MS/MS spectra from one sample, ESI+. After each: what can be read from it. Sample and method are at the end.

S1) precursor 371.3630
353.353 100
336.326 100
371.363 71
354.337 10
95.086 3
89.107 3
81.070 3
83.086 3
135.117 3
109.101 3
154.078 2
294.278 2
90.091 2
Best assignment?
Likely formula C22H46N2O2 ([M+H]+, ion C22H47N2O2+). Confidence 0.95. Eluted at 4.3 min.
Candidates for C22H46N2O2 [M+H]+, with the chance of each: CCCCCCC(O)CCCCCCCCCCC(=O)NCCCCN (in silico) 12%; CCCCCCCCC(O)CCCCCCCCC(=O)NCCCCN (in silico) 4%; CCCCCCCCCC(O)CCCCCCCC(=O)NCCCCN (in silico) 3%; not listed 81%
Assigned peaks: 336.326 C22H42NO+; 353.353 C22H45N2O+; 354.337 C22H44NO2+; 371.363 C22H47N2O2+ precursor

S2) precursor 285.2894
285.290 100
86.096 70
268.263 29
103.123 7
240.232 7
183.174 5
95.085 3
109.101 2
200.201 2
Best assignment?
Likely formula C17H36N2O ([M+H]+, ion C17H37N2O+). Confidence 0.88. Eluted at 4.0 min.
Assigned peaks: 86.096 C5H12N+; 95.085 C7H11+; 103.123 C5H15N2+; 183.174 C12H23O+; 240.232 C15H30NO+; 268.263 C17H34NO+; 285.290 C17H37N2O+ precursor

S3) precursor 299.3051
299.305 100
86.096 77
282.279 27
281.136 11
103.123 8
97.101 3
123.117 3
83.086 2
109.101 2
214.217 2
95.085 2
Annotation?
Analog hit: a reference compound | CCCCCCCCCCCCCCC(=O)NCCCCCN | [M+H]+ | delta -28.0313 | -C2H4. 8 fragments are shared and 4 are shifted. Likely C18H38N2O, observed as [M+H]+. Most simply C2H4 fewer (chain two carbons shorter), position undetermined. Eluted at 4.2 min.
Assigned peaks: 83.086 C6H11+; 86.096 C5H12N+; 95.085 C7H11+; 97.101 C7H13+; 103.123 C5H15N2+; 109.101 C8H13+; 123.117 C9H15+; 214.217 C13H28NO+; 282.279 C18H36NO+; 299.305 C18H39N2O+ precursor

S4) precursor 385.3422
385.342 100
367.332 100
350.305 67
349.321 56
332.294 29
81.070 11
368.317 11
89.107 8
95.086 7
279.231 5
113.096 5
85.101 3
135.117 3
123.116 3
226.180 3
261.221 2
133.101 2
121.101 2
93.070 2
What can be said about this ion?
Likely formula C22H44N2O3 ([M+H]+, ion C22H45N2O3+). Confidence 0.93. Eluted at 3.4 min.
Assigned peaks: 81.070 C6H9+; 89.107 C4H13N2+; 95.086 C7H11+; 113.096 C7H13O+; 332.294 C22H38NO+; 349.321 C22H41N2O+; 350.305 C22H40NO2+; 367.332 C22H43N2O2+; 368.317 C22H42NO3+; 385.342 C22H45N2O3+ precursor

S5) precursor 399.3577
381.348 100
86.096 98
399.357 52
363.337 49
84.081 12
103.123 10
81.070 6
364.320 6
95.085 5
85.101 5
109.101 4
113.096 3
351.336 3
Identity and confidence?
Likely formula C23H46N2O3 ([M+H]+, ion C23H47N2O3+). Likely class: Fatty Acyls. Confidence 0.96. Eluted at 3.5 min.
Assigned peaks: 81.070 C6H9+; 84.081 C5H10N+; 85.101 C6H13+; 86.096 C5H12N+; 95.085 C7H11+; 103.123 C5H15N2+; 109.101 C8H13+; 363.337 C23H43N2O+; 364.320 C23H42NO2+; 381.348 C23H45N2O2+; 399.357 C23H47N2O3+ precursor

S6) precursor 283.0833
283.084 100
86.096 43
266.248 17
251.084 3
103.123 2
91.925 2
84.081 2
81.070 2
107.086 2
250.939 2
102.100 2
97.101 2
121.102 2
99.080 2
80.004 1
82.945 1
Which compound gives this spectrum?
No annotation. Eluted at 3.6 min.

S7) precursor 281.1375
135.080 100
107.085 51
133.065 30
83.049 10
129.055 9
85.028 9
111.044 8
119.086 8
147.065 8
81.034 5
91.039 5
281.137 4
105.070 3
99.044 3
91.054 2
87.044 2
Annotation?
Ion formula C15H21O5+; adduct and structure open. Confidence 0.99. Eluted at 4.6 min.
Assigned peaks: 81.034 C5H5O+; 83.049 C5H7O+; 85.028 C4H5O2+; 91.039 C3H7O3+; 107.085 C8H11+; 111.044 C6H7O2+; 119.086 C9H11+; 129.055 C6H9O3+; 133.065 C9H9O+; 135.080 C9H11O+; 147.065 C6H11O4+; 281.137 C15H21O5+ precursor

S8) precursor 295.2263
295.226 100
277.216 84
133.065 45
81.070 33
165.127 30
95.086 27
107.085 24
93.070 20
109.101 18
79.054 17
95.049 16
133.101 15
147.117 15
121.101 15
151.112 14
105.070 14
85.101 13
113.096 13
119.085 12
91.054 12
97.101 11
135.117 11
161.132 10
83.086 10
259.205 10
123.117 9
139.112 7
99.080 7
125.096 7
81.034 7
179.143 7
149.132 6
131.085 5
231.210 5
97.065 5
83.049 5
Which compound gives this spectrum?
Ion formula C18H31O3+; adduct and structure open. Confidence 1.00. Eluted at 4.5 min.
Assigned peaks: 79.054 C6H7+; 81.034 C5H5O+; 81.070 C6H9+; 83.049 C5H7O+; 83.086 C6H11+; 85.101 C6H13+; 91.054 C7H7+; 93.070 C7H9+; 95.049 C6H7O+; 95.086 C7H11+; 97.065 C6H9O+; 97.101 C7H13+; 99.080 C6H11O+; 105.070 C8H9+; 107.085 C8H11+; 109.101 C8H13+; 113.096 C7H13O+; 119.085 C9H11+; 121.101 C9H13+; 123.117 C9H15+; 125.096 C8H13O+; 131.085 C10H11+; 133.065 C9H9O+; 133.101 C10H13+; 135.117 C10H15+; 139.112 C9H15O+; 147.117 C11H15+; 149.132 C11H17+; 151.112 C10H15O+; 161.132 C12H17+; 165.127 C11H17O+; 179.143 C12H19O+; 231.210 C17H27+; 259.205 C18H27O+; 277.216 C18H29O2+; 295.226 C18H31O3+ precursor

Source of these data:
Organism or sample type: Homo sapiens
Mass spectrometer: Q Exactive
This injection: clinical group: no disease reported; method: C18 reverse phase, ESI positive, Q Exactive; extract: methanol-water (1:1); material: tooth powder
Title: phase2 1000 teeth
